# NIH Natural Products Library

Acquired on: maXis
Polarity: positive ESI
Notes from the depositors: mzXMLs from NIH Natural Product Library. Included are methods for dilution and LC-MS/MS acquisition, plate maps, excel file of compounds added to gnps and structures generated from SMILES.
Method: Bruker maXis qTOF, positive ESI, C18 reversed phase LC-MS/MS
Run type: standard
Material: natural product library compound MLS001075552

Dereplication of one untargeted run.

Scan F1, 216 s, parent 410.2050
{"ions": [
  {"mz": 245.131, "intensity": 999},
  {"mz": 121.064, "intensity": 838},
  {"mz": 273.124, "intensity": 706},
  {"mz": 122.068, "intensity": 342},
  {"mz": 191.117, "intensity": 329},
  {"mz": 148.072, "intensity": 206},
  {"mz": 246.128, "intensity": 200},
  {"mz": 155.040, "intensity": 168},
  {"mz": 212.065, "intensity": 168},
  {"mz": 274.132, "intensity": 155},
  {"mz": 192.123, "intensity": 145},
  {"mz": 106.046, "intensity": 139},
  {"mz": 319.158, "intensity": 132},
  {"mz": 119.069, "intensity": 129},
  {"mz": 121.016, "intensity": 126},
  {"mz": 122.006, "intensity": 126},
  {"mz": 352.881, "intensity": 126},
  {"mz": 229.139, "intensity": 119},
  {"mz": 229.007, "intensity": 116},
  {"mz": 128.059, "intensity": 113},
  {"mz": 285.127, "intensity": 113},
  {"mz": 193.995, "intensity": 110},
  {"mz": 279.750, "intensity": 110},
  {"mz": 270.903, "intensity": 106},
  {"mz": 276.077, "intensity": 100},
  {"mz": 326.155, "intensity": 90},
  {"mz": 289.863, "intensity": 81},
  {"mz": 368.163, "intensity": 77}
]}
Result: [M+H]+ of C23H27N3O4; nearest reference N(Cc1ccc(OC)cc1)C(=O)CCC(=O)N1CC2CC(C1)c1cccc(=O)n1C2, or a close isomer. The spectrum does not separate it from COc1ccccc1CNC(=O)CCC(=O)N1CC2CC(C1)c1cccc(=O)n1C2. Belongs to Alkaloids and derivatives > Lupin alkaloids.
Peak formulas, by exact mass: 148.072: C4H10N3O3+; 191.117: C11H15N2O+; 192.123: C8H18NO4+; 246.128: C18H16N+ loss of C5H12N2O4; 273.124: C15H17N2O3+ loss of C8H11NO

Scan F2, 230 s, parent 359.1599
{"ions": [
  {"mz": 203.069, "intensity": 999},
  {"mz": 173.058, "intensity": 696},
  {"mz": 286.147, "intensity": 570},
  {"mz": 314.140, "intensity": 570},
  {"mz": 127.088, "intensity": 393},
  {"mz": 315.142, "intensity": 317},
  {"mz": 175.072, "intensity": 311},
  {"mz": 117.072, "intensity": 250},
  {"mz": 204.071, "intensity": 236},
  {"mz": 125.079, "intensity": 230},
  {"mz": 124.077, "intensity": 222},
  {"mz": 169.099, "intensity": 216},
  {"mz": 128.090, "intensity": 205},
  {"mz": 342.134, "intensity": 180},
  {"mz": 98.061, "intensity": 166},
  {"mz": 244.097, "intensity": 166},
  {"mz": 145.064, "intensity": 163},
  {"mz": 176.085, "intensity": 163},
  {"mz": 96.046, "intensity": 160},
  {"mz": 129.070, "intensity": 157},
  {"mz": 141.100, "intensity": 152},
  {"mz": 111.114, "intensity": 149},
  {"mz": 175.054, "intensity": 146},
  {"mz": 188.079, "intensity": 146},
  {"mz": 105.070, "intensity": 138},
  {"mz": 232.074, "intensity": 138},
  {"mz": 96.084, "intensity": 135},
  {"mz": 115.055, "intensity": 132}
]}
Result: Level 3: C19H22N2O5 | [M+H]+ | 1-(2-((4-ethyl-2-oxo-2H-chromen-7-yl)oxy)acetyl)piperidine-4-carboxamide or isomer | CCc1cc(=O)oc2cc(OCC(=O)N3CCC(C(N)=O)CC3)ccc12.
Peak formulas, by exact mass: 98.061: C5H8NO+; 115.055: C9H7+; 117.072: C9H9+; 124.077: C7H10NO+; 127.088: C6H11N2O+; 145.064: C10H9O+; 173.058: C11H9O2+ loss of C8H14N2O3; 175.072: C6H11N2O4+ loss of C13H12O; 244.097: C14H14NO3+ loss of C5H9NO2; 286.147: C17H20NO3+ loss of C2H3NO2; 314.140: C18H20NO4+ loss of CH3NO; 342.134: C19H20NO5+ loss of NH3

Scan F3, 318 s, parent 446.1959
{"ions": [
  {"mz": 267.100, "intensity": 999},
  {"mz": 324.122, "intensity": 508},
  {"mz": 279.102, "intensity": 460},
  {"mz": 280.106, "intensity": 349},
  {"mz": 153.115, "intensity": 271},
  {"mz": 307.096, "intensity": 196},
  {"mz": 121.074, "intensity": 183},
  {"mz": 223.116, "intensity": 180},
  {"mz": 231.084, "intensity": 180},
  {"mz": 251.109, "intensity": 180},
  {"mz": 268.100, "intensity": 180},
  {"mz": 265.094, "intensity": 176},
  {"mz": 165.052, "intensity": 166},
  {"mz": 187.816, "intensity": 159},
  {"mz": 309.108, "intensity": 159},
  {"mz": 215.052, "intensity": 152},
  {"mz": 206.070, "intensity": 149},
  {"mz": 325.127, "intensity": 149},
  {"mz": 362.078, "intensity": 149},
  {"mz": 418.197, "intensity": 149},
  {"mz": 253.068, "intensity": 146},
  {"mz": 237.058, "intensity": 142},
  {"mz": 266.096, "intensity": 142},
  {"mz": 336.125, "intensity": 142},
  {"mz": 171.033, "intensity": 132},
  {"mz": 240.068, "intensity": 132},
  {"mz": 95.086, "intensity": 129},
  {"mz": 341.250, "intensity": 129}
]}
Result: The ion is C27H28NO5+. (p = 0.95).
Peak formulas, by exact mass: 95.086: C7H11+; 231.084: C17H11O+; 240.068: C14H10NO3+; 251.109: C17H15O2+ loss of C10H13NO3; 266.096: C20H12N+ loss of C7H16O5; 267.100: C17H15O3+ loss of C10H13NO2; 268.100: C16H14NO3+ loss of C11H14O2; 279.102: C18H15O3+ loss of C9H13NO2; 307.096: C19H15O4+ loss of C8H13NO; 324.122: C19H18NO4+ loss of C8H10O; 336.125: C20H18NO4+ loss of C7H10O
Ranked candidates for C27H29NO6 [M+H-H2O]+: CCc1cc2c(-c3ccccc3)cc(=O)oc2cc1OCC(=O)NCC1CCC(C(=O)O)CC1 0.30; Cc1c(Cc2ccccc2)c(=O)oc2cc(OCC(=O)NCC3CCC(C(=O)O)CC3)ccc12 0.04; none of these 0.66

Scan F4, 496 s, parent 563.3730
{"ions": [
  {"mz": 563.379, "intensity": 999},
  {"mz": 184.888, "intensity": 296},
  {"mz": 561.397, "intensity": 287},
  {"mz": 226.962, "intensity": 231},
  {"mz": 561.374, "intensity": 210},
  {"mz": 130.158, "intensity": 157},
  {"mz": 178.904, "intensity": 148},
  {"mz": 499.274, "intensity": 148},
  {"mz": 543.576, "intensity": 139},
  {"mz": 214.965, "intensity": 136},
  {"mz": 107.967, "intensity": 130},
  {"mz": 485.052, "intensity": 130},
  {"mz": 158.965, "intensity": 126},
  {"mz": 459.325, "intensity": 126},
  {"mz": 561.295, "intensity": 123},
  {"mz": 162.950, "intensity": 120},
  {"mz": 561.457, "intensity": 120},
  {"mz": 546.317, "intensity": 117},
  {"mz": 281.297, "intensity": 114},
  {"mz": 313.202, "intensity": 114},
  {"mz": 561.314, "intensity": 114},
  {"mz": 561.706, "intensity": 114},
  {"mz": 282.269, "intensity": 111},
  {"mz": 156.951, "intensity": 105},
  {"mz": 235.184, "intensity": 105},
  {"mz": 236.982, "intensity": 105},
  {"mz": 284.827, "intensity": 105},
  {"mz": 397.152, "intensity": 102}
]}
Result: Unassigned.

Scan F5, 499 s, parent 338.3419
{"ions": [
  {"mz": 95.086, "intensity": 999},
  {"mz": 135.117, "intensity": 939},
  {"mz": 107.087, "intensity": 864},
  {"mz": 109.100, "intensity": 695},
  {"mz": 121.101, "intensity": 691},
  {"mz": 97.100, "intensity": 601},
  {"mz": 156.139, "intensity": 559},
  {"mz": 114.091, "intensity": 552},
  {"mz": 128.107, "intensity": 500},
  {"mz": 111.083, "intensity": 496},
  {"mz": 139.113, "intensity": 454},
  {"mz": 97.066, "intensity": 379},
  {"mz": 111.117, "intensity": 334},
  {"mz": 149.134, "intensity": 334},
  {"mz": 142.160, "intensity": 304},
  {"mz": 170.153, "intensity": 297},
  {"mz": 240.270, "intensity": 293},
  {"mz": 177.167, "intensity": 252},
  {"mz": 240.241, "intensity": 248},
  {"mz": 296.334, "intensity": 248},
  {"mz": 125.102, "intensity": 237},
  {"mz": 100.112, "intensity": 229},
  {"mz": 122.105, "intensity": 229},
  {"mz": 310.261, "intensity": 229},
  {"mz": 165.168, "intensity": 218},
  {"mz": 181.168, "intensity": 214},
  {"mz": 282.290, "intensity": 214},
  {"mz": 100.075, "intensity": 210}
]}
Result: The ion is C22H44NO+. (p = 1.00).
Peak formulas, by exact mass: 95.086: C7H11+; 97.066: C6H9O+; 97.100: C7H13+; 100.075: C5H10NO+; 100.112: C6H14N+; 107.087: C8H11+; 109.100: C8H13+; 111.117: C8H15+; 114.091: C6H12NO+; 121.101: C9H13+; 128.107: C7H14NO+; 135.117: C10H15+; 139.113: C9H15O+ loss of C13H29N; 142.160: C9H20N+ loss of C13H24O; 149.134: C11H17+ loss of C11H27NO; 156.139: C9H18NO+ loss of C13H26; 170.153: C10H20NO+ loss of C12H24; 240.270: C16H34N+ loss of C6H10O; 296.334: C20H42N+ loss of C2H2O

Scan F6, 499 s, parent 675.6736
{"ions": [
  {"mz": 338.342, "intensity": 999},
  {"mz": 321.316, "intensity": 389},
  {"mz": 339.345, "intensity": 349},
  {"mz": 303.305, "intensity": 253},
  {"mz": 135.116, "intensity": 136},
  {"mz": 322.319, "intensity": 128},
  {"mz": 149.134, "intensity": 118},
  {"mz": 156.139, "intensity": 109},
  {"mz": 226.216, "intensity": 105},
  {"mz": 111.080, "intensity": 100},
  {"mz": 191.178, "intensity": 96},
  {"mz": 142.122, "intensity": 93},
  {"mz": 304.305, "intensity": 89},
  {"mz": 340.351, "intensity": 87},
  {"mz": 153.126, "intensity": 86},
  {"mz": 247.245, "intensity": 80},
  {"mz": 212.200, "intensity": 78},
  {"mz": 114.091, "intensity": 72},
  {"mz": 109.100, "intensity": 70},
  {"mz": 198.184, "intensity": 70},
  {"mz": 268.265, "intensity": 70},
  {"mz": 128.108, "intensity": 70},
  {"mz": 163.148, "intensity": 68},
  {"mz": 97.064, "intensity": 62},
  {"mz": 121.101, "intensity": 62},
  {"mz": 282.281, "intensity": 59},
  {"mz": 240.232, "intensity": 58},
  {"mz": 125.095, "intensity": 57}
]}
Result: The ion is C44H87N2O2+. (p = 0.99).
Peak formulas, by exact mass: 97.064: C6H9O+; 109.100: C8H13+; 111.080: C7H11O+; 114.091: C6H12NO+; 121.101: C9H13+; 125.095: C8H13O+; 128.108: C7H14NO+; 135.116: C10H15+; 142.122: C8H16NO+; 149.134: C11H17+; 153.126: C10H17O+; 156.139: C9H18NO+; 163.148: C12H19+; 191.178: C9H23N2O2+; 198.184: C12H24NO+; 212.200: C13H26NO+; 226.216: C14H28NO+; 240.232: C15H30NO+; 247.245: C18H31+; 268.265: C17H34NO+; 282.281: C18H36NO+; 321.316: C22H41O+; 338.342: C22H44NO+

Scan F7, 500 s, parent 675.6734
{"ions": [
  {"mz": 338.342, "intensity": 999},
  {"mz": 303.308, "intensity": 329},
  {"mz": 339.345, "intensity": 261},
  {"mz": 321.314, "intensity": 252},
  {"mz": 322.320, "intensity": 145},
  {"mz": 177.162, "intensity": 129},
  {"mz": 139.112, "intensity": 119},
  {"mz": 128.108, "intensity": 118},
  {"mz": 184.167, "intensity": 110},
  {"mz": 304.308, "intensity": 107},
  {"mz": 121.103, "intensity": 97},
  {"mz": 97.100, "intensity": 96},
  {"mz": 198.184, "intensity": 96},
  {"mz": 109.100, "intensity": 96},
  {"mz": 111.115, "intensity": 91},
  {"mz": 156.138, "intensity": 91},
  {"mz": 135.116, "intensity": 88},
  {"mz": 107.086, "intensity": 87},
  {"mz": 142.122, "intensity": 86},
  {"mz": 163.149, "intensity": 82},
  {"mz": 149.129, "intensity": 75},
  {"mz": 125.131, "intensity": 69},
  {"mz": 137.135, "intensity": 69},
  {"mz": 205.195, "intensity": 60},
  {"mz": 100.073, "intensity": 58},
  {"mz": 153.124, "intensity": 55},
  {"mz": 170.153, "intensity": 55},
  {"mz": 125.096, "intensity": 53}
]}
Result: The ion is C44H87N2O2+. (p = 0.99).
Peak formulas, by exact mass: 97.100: C7H13+; 107.086: C8H11+; 109.100: C8H13+; 111.115: C8H15+; 121.103: C9H13+; 125.096: C8H13O+; 125.131: C9H17+; 128.108: C7H14NO+; 135.116: C10H15+; 139.112: C9H15O+; 142.122: C8H16NO+; 149.129: C6H17N2O2+; 156.138: C9H18NO+; 163.149: C12H19+; 170.153: C10H20NO+; 177.162: C8H21N2O2+; 198.184: C12H24NO+; 205.195: C15H25+; 303.308: C22H39+; 321.314: C22H41O+; 338.342: C22H44NO+

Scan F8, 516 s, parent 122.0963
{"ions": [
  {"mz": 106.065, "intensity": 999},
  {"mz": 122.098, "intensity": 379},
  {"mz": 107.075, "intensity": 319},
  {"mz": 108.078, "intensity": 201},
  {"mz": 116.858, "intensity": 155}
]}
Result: C8H12N+; most likely C8H11N as [M+H]+. No structure assigned. (p = 0.98).
Peak formulas, by exact mass: 106.065: C7H8N+ loss of CH4; 122.098: C8H12N+ precursor
Ranked candidates for C8H11N [M+H]+: N,N-Dimethylaniline, CN(C)c1ccccc1 0.32; none of these 0.68
